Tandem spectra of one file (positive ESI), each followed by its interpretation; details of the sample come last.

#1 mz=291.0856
(123.044) 45.2 C7H7O2+ / (139.039) 100.0 C7H7O3+ / (140.043) 3.4
(147.043) 15.9 C9H7O2+ / (151.039) 2.7 C8H7O3+ / (161.060) 2.6 C10H9O2+
(165.055) 13.5 C9H9O3+ / (179.070) 2.3 C10H11O3+ / (181.050) 2.6 C9H9O4+
(191.002) 2.0 / (207.064) 16.4 C11H11O4+ (loss of C4H4O2)
[M+H]+, C15H14O6, Oc1cc(O)c2c(c1)OC(c1ccc(O)c(O)c1)C(O)C2, epicatechin [level 2] The isomer 3`,4,4`,5,7-Pentahydroxyflavan (Oc1cc(O)c2c(c1)OC(c1ccc(O)c(O)c1)CC2O) fits about as well. Retention time: 7.5 min.

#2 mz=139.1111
(55.018) 4.3 C3H3O+ (loss of C6H12) / (55.055) 3.5 / (56.965) 4.4
(59.050) 2.7 / (67.055) 3.6 / (69.034) 4.5 C4H5O+ (loss of C5H10)
(69.070) 36.3 C5H9+ (loss of C4H6O) / (79.055) 16.2 C6H7+ (loss of C3H8O) / (80.040) 2.2
(81.070) 28.7 C6H9+ (loss of C3H6O) / (83.050) 100.0 C5H7O+ (loss of C4H8) / (93.070) 60.0 C7H9+ (loss of C2H6O)
(95.049) 3.9 / (95.086) 25.0 C7H11+ (loss of C2H4O) / (97.065) 22.4 C6H9O+ (loss of C3H6)
(98.962) 10.1 / (111.081) 3.3 / (113.964) 4.0
(116.972) 13.8 / (121.028) 10.9 / (121.101) 45.8 C9H13+ (loss of H2O)
(122.104) 3.0 / (131.823) 2.6 / (139.111) 66.7 C9H15O+ (precursor)
The ion is C9H15O+. Retention time: 7.5 min.

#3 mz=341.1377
(72.918) 5.9 / (96.081) 7.8 / (114.092) 10.4
(136.091) 6.0 / (136.915) 5.8 / (137.059) 100.0 C8H9O2+
(138.062) 8.1 / (153.018) 11.3 C7H5O4+ / (187.076) 31.7 C12H11O2+
(189.091) 31.2 C12H13O2+ / (196.108) 5.9 / (205.162) 6.2
(209.165) 15.2 / (217.086) 11.5 C13H13O3+ / (227.175) 13.1
(263.108) 16.1 C18H15O2+ (loss of C2H6O3) / (279.102) 11.5 C18H15O3+ (loss of C2H6O2) / (291.101) 64.0 C19H15O3+ (loss of CH6O2)
(311.128) 9.9 C19H19O4+ (loss of CH2O) / (322.248) 57.2 / (323.127) 26.1 C20H19O4+ (loss of H2O)
(323.252) 23.9 / (341.138) 7.4 C20H21O5+ (precursor)
The ion is C20H21O5+. Retention time: 7.5 min.
Ranked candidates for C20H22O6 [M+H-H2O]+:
0.36 pinoresinol, COc1cc(C2OCC3C(c4ccc(O)c(OC)c4)OCC23)ccc1O
0.06 COc1cc(C2c3cc(O)c(OC)cc3CC3C(O)OCC23)ccc1O
0.04 Sanshodiol, COc1cc(C2OCC(Cc3ccc4c(c3)OCO4)C2CO)ccc1O
0.54 not listed

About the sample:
Organisms in the study include: Bacteria, Fungi
Acquired on: Q Exactive Plus
Preparation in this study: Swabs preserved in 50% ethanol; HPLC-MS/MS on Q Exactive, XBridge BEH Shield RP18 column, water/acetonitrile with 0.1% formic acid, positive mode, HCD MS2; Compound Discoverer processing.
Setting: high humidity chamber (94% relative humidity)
Material: building material coupon swab
Title: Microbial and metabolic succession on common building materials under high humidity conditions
Keywords: metabolomics, built environment
MassIVE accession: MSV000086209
